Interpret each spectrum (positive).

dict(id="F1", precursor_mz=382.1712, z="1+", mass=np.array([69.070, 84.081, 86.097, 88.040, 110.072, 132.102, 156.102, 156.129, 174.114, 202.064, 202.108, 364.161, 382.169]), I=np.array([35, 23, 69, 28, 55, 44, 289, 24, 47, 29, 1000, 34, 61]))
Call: Likely formula C15H27NO10 ([M+H]+, ion C15H28NO10+). (p = 0.91). RT 3.1 min. CE 32.
Assigned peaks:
  m/z 86.097 C5H12N+
  m/z 132.102 C6H14NO2+
  m/z 156.102 C8H14NO2+
  m/z 174.114 C8H16NO3+
  m/z 202.108 C9H16NO4+
  m/z 382.169 precursor

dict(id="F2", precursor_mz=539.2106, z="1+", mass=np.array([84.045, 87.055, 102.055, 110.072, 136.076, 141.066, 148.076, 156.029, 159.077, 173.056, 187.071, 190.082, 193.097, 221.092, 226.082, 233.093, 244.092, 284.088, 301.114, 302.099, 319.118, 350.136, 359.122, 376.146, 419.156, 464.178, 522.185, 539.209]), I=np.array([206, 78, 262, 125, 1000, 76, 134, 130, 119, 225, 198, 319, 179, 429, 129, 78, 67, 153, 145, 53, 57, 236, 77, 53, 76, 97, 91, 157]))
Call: Likely formula C22H30N6O10 ([M+H]+, ion C22H31N6O10+). Likely class: Polypeptides. (p = 0.99). RT 3.2 min. CE 32.
Assigned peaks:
  m/z 84.045 C4H6NO+
  m/z 87.055 C3H7N2O+
  m/z 102.055 C4H8NO2+
  m/z 110.072 C5H8N3+
  m/z 136.076 C8H10NO+
  m/z 141.066 C6H9N2O2+
  m/z 148.076 C9H10NO+
  m/z 156.029 C6H6NO4+
  m/z 159.077 C6H11N2O3+
  m/z 173.056 C6H9N2O4+
  m/z 187.071 C7H11N2O4+
  m/z 190.082 C6H12N3O4+
  m/z 193.097 C10H13N2O2+
  m/z 221.092 C11H13N2O3+
  m/z 226.082 C9H12N3O4+
  m/z 233.093 C12H13N2O3+
  m/z 244.092 C9H14N3O5+
  m/z 284.088 C11H14N3O6+
  m/z 302.099 C11H16N3O7+
  m/z 319.118 C17H19O6+
  m/z 350.136 C16H20N3O6+
  m/z 376.146 C13H22N5O8+
  m/z 419.156 C19H23N4O7+
  m/z 464.178 C20H26N5O8+ loss of C2H5NO2
  m/z 522.185 C22H28N5O10+ loss of NH3
  m/z 539.209 precursor
Ranked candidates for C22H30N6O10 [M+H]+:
  NC(=O)CC(NC(=O)C(CCC(=O)O)NC(=O)CNC(=O)C(N)Cc1ccc(O)cc1)C(=O)NCC(=O)O (in silico): 19%
  other: 81%

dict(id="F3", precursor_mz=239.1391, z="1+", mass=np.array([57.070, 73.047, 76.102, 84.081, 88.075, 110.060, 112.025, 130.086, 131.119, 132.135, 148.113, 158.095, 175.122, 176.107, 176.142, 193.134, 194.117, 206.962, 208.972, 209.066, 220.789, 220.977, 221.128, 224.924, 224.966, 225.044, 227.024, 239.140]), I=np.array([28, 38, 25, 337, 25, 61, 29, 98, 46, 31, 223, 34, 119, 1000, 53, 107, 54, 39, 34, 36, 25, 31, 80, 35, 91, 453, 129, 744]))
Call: Ion formula C12H19N2O3+; adduct and structure open. (p = 0.94). RT 3.2 min. CE 32.
Assigned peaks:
  m/z 84.081 C5H10N+
  m/z 110.060 C6H8NO+
  m/z 130.086 C6H12NO2+
  m/z 131.119 C6H15N2O+
  m/z 148.113 C10H14N+ loss of C2H5NO3
  m/z 175.122 C11H15N2+ loss of CH2O2 + H2O
  m/z 176.107 C11H14NO+ loss of CH5NO2
  m/z 193.134 C11H17N2O+ loss of CH2O2
  m/z 194.117 C11H16NO2+ loss of CH3NO
  m/z 221.128 C12H17N2O2+ loss of H2O
  m/z 239.140 precursor

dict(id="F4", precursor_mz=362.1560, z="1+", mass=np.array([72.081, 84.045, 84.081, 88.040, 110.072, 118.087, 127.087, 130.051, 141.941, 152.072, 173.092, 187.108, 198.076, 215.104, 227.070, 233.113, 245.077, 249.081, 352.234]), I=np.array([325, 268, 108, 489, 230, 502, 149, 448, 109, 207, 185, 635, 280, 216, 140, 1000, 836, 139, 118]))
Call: Likely formula C14H23N3O8 ([M+H]+, ion C14H24N3O8+). Likely class: Carboxylic acids and derivatives. (p = 1.00). RT 3.2 min. CE 32.
Assigned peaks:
  m/z 72.081 C4H10N+
  m/z 84.045 C4H6NO+
  m/z 84.081 C5H10N+
  m/z 88.040 C3H6NO2+
  m/z 118.087 C5H12NO2+
  m/z 127.087 C6H11N2O+
  m/z 130.051 C5H8NO3+
  m/z 173.092 C7H13N2O3+
  m/z 187.108 C8H15N2O3+
  m/z 198.076 C9H12NO4+
  m/z 215.104 C9H15N2O4+
  m/z 227.070 C12H9N3O2+•
  m/z 233.113 C9H17N2O5+
  m/z 245.077 C9H13N2O6+
Ranked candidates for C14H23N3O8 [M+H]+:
  CC(C)C(NC(=O)C(CC(=O)O)NC(=O)CCC(N)C(=O)O)C(=O)O (in silico): 11%
  other: 89%

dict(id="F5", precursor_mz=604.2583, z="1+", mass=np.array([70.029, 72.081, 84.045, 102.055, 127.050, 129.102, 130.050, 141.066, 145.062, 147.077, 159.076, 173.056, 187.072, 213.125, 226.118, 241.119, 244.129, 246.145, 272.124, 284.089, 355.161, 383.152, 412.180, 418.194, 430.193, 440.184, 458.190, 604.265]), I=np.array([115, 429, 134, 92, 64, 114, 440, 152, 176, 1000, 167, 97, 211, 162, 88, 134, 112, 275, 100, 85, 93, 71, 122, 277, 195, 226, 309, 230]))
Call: Likely formula C23H37N7O12 ([M+H]+, ion C23H38N7O12+). Likely class: Polypeptides. (p = 0.97). RT 3.2 min. CE 32.
Assigned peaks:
  m/z 70.029 C3H4NO+
  m/z 72.081 C4H10N+
  m/z 84.045 C4H6NO+
  m/z 102.055 C4H8NO2+
  m/z 127.050 C5H7N2O2+
  m/z 129.102 C6H13N2O+
  m/z 130.050 C5H8NO3+
  m/z 141.066 C6H9N2O2+
  m/z 147.077 C5H11N2O3+
  m/z 159.076 C6H11N2O3+
  m/z 173.056 C6H9N2O4+
  m/z 213.125 C10H17N2O3+
  m/z 226.118 C10H16N3O3+
  m/z 241.119 C11H17N2O4+
  m/z 246.145 C10H20N3O4+
  m/z 272.124 C11H18N3O5+
  m/z 284.089 C12H10N7O2+
  m/z 383.152 C11H23N6O9+
  m/z 418.194 C16H28N5O8+
  m/z 604.265 precursor

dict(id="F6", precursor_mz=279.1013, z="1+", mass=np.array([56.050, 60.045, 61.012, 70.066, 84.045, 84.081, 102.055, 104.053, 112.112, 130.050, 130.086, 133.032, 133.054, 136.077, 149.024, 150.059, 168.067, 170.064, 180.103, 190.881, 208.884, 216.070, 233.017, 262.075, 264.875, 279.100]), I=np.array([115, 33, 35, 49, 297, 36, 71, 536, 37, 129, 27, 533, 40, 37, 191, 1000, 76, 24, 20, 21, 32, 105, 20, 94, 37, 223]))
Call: Neutral formula C10H18N2O5S ([M+H]+); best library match gamma-Glutamylmethionine, SMILES CSCCC(N=C(O)CCC(N)C(=O)O)C(=O)O. (Organic acids and derivatives / Carboxylic acids and derivatives). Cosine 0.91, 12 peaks. RT 3.3 min. CE 32.
Assigned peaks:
  m/z 56.050 C3H6N+
  m/z 61.012 C2H5S+
  m/z 84.045 C4H6NO+
  m/z 102.055 C4H8NO2+ from *CCC(N)C(=O)O
  m/z 104.053 C4H10NS+
  m/z 130.050 C5H8NO3+
  m/z 133.032 C5H9O2S+ from *C(CCSC)C(=O)O
  m/z 150.059 C5H12NO2S+
  m/z 170.064 C8H12NOS+
  m/z 262.075 C10H16NO5S+ loss of NH3
  m/z 279.100 precursor

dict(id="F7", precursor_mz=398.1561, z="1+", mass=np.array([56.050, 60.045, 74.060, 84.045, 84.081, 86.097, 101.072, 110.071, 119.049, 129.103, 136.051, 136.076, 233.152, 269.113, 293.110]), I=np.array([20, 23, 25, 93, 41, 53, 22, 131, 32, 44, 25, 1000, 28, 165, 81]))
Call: Likely formula C17H23N3O8 ([M+H]+, ion C17H24N3O8+). Likely class: Carboxylic acids and derivatives. (p = 0.98). RT 3.3 min. CE 32.
Assigned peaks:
  m/z 84.045 C4H6NO+
  m/z 84.081 C5H10N+
  m/z 86.097 C5H12N+
  m/z 110.071 C5H8N3+
  m/z 129.103 C6H13N2O+
  m/z 136.076 C8H10NO+
  m/z 269.113 C12H17N2O5+
Ranked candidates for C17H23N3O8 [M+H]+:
  NC(CCC(=O)NC(Cc1ccc(O)cc1)C(=O)NC(CO)C(=O)O)C(=O)O (in silico): 20%
  other: 80%

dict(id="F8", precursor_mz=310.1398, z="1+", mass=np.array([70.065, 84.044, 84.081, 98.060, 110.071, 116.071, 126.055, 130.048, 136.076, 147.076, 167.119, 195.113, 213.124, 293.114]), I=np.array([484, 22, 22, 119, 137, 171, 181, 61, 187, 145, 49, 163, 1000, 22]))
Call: Likely formula C14H19N3O5 ([M+H]+, ion C14H20N3O5+). Likely class: Carboxylic acids and derivatives. (p = 0.93). RT 3.3 min. CE 32.
Assigned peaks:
  m/z 70.065 C4H8N+
  m/z 98.060 C5H8NO+
  m/z 110.071 C5H8N3+
  m/z 116.071 C5H10NO2+
  m/z 126.055 C6H8NO2+
  m/z 136.076 C8H10NO+
  m/z 147.076 C5H11N2O3+
  m/z 167.119 C9H15N2O+
  m/z 195.113 C10H15N2O2+
  m/z 213.124 C10H17N2O3+ loss of C4H3NO2
Ranked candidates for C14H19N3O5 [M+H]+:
  Gln-Tyr, NC(=O)CCC(N)C(=O)NC(Cc1ccc(O)cc1)C(=O)O: 52%
  other: 48%

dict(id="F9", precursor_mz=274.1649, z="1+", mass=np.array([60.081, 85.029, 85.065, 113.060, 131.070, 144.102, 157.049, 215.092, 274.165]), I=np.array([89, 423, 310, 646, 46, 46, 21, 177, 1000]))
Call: acylcarnitine; CAR 6:1;O; C13H23NO5; [M+H]+. Only the carbons, unsaturation and extra oxygens of the chain are known. RT 3.3 min. CE 32.
Assigned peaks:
  m/z 60.081 C3H10N+
  m/z 85.029 C4H5O2+
  m/z 85.065 C5H9O+
  m/z 113.060 C6H9O2+
  m/z 131.070 C6H11O3+
  m/z 144.102 C7H14NO2+
  m/z 215.092 C10H15O5+ loss of C3H9N
  m/z 274.165 precursor

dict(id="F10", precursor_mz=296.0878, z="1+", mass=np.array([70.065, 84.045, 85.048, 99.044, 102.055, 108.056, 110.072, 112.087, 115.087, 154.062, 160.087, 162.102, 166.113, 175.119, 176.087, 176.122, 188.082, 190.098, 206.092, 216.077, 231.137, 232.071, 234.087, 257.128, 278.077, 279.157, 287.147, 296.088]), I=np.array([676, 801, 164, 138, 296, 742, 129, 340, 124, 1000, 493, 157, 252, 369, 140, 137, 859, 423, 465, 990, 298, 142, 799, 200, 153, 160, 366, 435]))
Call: Ion formula C12H14N3O6+; adduct and structure open. (p = 0.99). RT 3.3 min. CE 32.
Assigned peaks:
  m/z 70.065 C4H8N+
  m/z 84.045 C4H6NO+
  m/z 99.044 C5H7O2+
  m/z 102.055 C4H8NO2+
  m/z 108.056 C5H6N3+
  m/z 110.072 C5H8N3+
  m/z 112.087 C5H10N3+
  m/z 154.062 C6H8N3O2+
  m/z 160.087 C9H10N3+
  m/z 162.102 C9H12N3+
  m/z 188.082 C10H10N3O+
  m/z 190.098 C10H12N3O+
  m/z 206.092 C10H12N3O2+ loss of C2H2O4
  m/z 216.077 C11H10N3O2+ loss of CH4O4
  m/z 234.087 C11H12N3O3+ loss of CH2O3
  m/z 278.077 C12H12N3O5+ loss of H2O
  m/z 296.088 precursor

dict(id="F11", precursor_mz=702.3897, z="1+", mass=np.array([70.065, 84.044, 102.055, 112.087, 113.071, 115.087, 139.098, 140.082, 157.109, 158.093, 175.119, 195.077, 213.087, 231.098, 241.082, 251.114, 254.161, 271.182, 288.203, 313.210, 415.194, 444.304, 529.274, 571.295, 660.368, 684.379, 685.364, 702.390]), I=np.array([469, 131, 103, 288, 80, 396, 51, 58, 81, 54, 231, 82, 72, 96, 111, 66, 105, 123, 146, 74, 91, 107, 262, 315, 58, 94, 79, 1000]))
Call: Likely formula C28H51N11O10 ([M+H]+, ion C28H52N11O10+). Likely class: Polypeptides. (p = 1.00). RT 3.3 min. CE 32.
Assigned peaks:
  m/z 70.065 C4H8N+
  m/z 84.044 C4H6NO+
  m/z 102.055 C4H8NO2+
  m/z 112.087 C5H10N3+
  m/z 113.071 C5H9N2O+
  m/z 115.087 C5H11N2O+
  m/z 139.098 C6H11N4+
  m/z 140.082 C6H10N3O+
  m/z 157.109 C6H13N4O+
  m/z 158.093 C6H12N3O2+
  m/z 175.119 C6H15N4O2+
  m/z 195.077 C9H11N2O3+
  m/z 213.087 C9H13N2O4+
  m/z 231.098 C9H15N2O5+
  m/z 241.082 C10H13N2O5+
  m/z 288.203 C12H26N5O3+
  m/z 313.210 C12H25N8O2+
  m/z 415.194 C16H27N6O7+
  m/z 529.274 C21H37N8O8+
  m/z 571.295 C22H39N10O8+
  m/z 660.368 C27H50N9O10+ loss of CH2N2
  m/z 684.379 C28H50N11O9+ loss of H2O
  m/z 685.364 C28H49N10O10+ loss of NH3
  m/z 702.390 precursor
Ranked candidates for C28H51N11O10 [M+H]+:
  CCC(C)C(NC(=O)C(CCCNC(=N)N)NC(=O)C(CCCNC(=N)N)NC(=O)C(CCC(=O)O)NC(=O)C(N)CCC(=O)O)C(=O)O (in silico): 7%
  CC(C)CC(NC(=O)C(CCCNC(=N)N)NC(=O)C(CCCNC(=N)N)NC(=O)C(CCC(=O)O)NC(=O)C(N)CCC(=O)O)C(=O)O (in silico): 5%
  other: 88%

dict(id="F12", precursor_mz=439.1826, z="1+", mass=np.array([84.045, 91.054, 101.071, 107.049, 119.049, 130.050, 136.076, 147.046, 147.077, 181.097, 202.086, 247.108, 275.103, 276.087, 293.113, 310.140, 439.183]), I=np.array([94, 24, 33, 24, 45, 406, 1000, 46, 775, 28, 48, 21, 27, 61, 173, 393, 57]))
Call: Likely formula C19H26N4O8 ([M+H]+, ion C19H27N4O8+). Likely class: Carboxylic acids and derivatives. (p = 1.00). RT 3.3 min. CE 32.
Assigned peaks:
  m/z 84.045 C4H6NO+
  m/z 119.049 C8H7O+
  m/z 130.050 C5H8NO3+
  m/z 136.076 C8H10NO+
  m/z 147.077 C5H11N2O3+
  m/z 202.086 C12H12NO2+
  m/z 276.087 C14H14NO5+
  m/z 293.113 C14H17N2O5+
  m/z 310.140 C14H20N3O5+
  m/z 439.183 precursor
Ranked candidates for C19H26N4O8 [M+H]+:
  NC(=O)CCC(NC(=O)C(Cc1ccc(O)cc1)NC(=O)CCC(N)C(=O)O)C(=O)O (in silico): 22%
  other: 78%

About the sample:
Sample origin: Homo sapiens
Acquired on: Thermo Q Exactive HF-X Orbitrap
Study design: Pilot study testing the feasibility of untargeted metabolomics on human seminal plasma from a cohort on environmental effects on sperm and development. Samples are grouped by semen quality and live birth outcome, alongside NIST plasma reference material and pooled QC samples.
Birth outcome: Live birth
Clinical group: low semen quality
Material: seminal plasma
Sample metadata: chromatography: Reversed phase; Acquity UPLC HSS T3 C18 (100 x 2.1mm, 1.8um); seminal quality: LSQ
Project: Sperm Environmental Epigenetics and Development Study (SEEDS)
